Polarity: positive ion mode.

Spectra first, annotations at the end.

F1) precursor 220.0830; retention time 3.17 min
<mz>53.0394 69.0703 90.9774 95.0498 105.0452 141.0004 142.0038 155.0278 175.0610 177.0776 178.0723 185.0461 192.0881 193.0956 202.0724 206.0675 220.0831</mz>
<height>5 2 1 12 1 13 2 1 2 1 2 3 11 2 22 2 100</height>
<label>"C4H5+ (C5H5N5O2 lost)" "" "" "C6H7O+ (C3H3N5O lost)" "C6H5N2+ (C3H5N3O2 lost)" "" "" "" "" "C8H9N4O+ (HNCO lost)" "C7H8N5O+ (C2H2O lost)" "C9H5N4O+ (H2O + NH3 lost)" "C8H10N5O+ (CO lost)" "" "C9H8N5O+ (H2O lost)" "C8H8N5O2+ (CH2 lost)" "C9H10N5O2+ (precursor)"</label>
F2) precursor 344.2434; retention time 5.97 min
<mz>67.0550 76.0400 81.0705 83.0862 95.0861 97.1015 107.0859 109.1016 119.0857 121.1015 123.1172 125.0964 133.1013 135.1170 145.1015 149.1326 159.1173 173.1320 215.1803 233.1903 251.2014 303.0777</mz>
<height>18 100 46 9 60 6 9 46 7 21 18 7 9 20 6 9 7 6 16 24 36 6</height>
<label>"C5H7+" "C2H6NO2+" "C6H9+" "C6H11+" "C7H11+" "C7H13+" "C8H11+" "C8H13+" "C9H11+" "C9H13+" "C9H15+" "C8H13O+" "C10H13+" "C10H15+" "C11H13+ (C7H21NO5 lost)" "C11H17+ (C7H17NO5 lost)" "C12H15+ (C6H19NO5 lost)" "" "C16H23+ (C2H11NO5 lost)" "C16H25O+ (C2H9NO4 lost)" "C16H27O2+ (C2H7NO3 lost)" ""</label>
F3) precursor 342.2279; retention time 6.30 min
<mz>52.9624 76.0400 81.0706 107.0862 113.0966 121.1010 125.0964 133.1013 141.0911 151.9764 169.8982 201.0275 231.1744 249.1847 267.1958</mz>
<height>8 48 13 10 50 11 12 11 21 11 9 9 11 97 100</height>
<label>"" "C2H6NO2+" "C6H9+" "C8H11+" "C7H13O+" "C9H13+" "C8H13O+" "C10H13+" "C8H13O2+" "" "" "" "C16H23O+ (C2H9NO4 lost)" "" "C16H27O3+ (C2H5NO2 lost)"</label>

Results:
F1 (220.0830): Likely formula C9H9N5O2 ([M+H]+, ion C9H10N5O2+). Likely class: Pteridines and derivatives.
F2 (344.2434): Likely formula C18H33NO5 ([M+H]+, ion C18H34NO5+). Likely class: Carboxylic acids and derivatives.
Chance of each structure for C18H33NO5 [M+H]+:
- O=C(O)CNC(=O)CCCCCCCCC(=O)CCCCCCO (in silico) 0.09
- 16-(carboxymethylamino)-16-oxohexadecanoic acid, O=C(O)CCCCCCCCCCCCCCC(=O)NCC(=O)O (in silico) 0.03
- something else 0.88
F3 (342.2279): Likely formula C18H31NO5 ([M+H]+, ion C18H32NO5+). Likely class: Carboxylic acids and derivatives.
Chance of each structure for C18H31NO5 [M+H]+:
- CCCCCCC(=O)C(=O)CCCCCCCC(=O)NCC(=O)O (in silico) 0.08
- CCCCCCCC(=O)C(=O)CCCCCCC(=O)NCC(=O)O (in silico) 0.04
- something else 0.88
